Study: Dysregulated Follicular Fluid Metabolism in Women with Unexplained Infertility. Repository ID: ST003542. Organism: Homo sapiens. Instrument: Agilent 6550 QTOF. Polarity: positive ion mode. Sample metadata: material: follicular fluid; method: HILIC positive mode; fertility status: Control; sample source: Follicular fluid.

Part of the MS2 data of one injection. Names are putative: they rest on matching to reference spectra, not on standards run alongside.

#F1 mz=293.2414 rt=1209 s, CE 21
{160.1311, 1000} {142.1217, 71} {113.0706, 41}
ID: Edetol, CC(O)CN(CCN(CC(C)O)CC(C)O)CC(C)O or a close isomer (C14H32N2O4, [M+H]+). Likely class: Organonitrogen compounds. (p = 0.95).
Candidates for C14H32N2O4 [M+H]+, with the chance of each: 46% Edetol, CC(O)CN(CCN(CC(C)O)CC(C)O)CC(C)O; 54% none of these
Peaks: 160.1311 = C8H18NO2+; 142.1217 = C8H16NO+; 113.0706 = C5H9N2O+

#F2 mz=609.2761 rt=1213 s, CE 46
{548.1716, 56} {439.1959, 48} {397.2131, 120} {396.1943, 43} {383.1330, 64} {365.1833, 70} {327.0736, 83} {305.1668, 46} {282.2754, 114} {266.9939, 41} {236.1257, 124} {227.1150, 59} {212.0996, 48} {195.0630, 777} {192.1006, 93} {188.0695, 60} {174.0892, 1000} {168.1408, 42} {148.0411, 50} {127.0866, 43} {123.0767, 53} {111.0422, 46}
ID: Reserpine, COC(=O)C1C2CC3c4[nH]c5cc(OC)ccc5c4CCN3CC2CC(OC(=O)c2cc(OC)c(OC)c(OC)c2)C1OC or a close isomer (C33H40N2O9, [M+H]+). Likely class: Corynanthean-type alkaloids. (p = 0.92).
Candidates for C33H40N2O9 [M+H]+, with the chance of each: 38% Reserpine, COC(=O)C1C2CC3c4[nH]c5cc(OC)ccc5c4CCN3CC2CC(OC(=O)c2cc(OC)c(OC)c(OC)c2)C1OC; 9% Methoserpidine, COC(=O)C1C2CC3c4[nH]c5ccc(OC)cc5c4CCN3CC2CC(OC(=O)c2cc(OC)c(OC)c(OC)c2)C1OC; 53% none of these
Peaks: 397.2131 = C28H29O2+; 365.1833 = C22H25N2O3+; 327.0736 = C20H11N2O3+; 236.1257 = C13H18NO3+; 227.1150 = C14H15N2O+; 195.0630 = C10H11O4+; 192.1006 = C11H14NO2+; 188.0695 = C11H10NO2+; 174.0892 = C11H12NO+; 111.0422 = C6H7O2+

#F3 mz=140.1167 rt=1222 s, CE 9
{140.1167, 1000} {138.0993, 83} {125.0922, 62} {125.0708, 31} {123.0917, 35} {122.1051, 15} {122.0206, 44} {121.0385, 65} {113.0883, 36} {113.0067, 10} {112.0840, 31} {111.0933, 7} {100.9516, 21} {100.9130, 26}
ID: Not annotated.

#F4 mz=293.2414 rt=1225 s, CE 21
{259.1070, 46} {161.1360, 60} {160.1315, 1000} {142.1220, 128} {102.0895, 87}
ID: Edetol, CC(O)CN(CCN(CC(C)O)CC(C)O)CC(C)O or a close isomer (C14H32N2O4, [M+H]+). Likely class: Organonitrogen compounds. (p = 0.95).
Candidates for C14H32N2O4 [M+H]+, with the chance of each: 47% Edetol, CC(O)CN(CCN(CC(C)O)CC(C)O)CC(C)O; 53% none of these
Peaks: 160.1315 = C8H18NO2+; 142.1220 = C8H16NO+

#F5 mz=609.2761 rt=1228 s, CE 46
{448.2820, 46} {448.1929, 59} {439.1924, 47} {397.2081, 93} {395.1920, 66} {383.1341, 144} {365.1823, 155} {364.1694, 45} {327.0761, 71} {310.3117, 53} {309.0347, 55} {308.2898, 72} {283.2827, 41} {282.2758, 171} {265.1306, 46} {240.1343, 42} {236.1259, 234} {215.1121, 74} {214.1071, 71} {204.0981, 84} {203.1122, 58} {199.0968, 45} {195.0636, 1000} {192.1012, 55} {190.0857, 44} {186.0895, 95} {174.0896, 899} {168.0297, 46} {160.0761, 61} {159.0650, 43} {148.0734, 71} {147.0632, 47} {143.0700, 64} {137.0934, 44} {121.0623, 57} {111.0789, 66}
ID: Tentative: Reserpine (C33H40N2O9, [M+H]+), COC(=O)C1C2CC3c4[nH]c5cc(OC)ccc5c4CCN3CC2CC(OC(=O)c2cc(OC)c(OC)c(OC)c2)C1OC, or a close isomer. Compound class: Alkaloids and derivatives / Yohimbine alkaloids.
Peaks: 397.2081 = C23H29N2O4+; 365.1823 = C22H25N2O3+; 265.1306 = C17H17N2O+; 236.1259 = C13H18NO3+; 195.0636 = C10H11O4+; 192.1012 = C11H14NO2+; 186.0895 = C12H12NO+; 174.0896 = C11H12NO+; 143.0700 = C7H11O3+

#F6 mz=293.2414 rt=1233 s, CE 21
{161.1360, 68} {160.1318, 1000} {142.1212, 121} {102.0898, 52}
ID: Edetol, CC(O)CN(CCN(CC(C)O)CC(C)O)CC(C)O or a close isomer (C14H32N2O4, [M+H]+). Likely class: Organonitrogen compounds. (p = 0.95).
Candidates for C14H32N2O4 [M+H]+, with the chance of each: 47% Edetol, CC(O)CN(CCN(CC(C)O)CC(C)O)CC(C)O; 53% none of these
Peaks: 160.1318 = C8H18NO2+; 142.1212 = C8H16NO+; 102.0898 = C5H12NO+

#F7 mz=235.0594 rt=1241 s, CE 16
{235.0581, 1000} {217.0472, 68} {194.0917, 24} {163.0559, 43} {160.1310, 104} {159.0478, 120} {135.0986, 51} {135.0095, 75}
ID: Unassigned.

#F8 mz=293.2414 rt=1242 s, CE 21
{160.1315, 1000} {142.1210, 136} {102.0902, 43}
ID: Edetol, CC(O)CN(CCN(CC(C)O)CC(C)O)CC(C)O or a close isomer (C14H32N2O4, [M+H]+). Likely class: Organonitrogen compounds. (p = 0.95).
Candidates for C14H32N2O4 [M+H]+, with the chance of each: 47% Edetol, CC(O)CN(CCN(CC(C)O)CC(C)O)CC(C)O; 53% none of these
Peaks: 160.1315 = C8H18NO2+; 142.1210 = C8H16NO+; 102.0902 = C5H12NO+
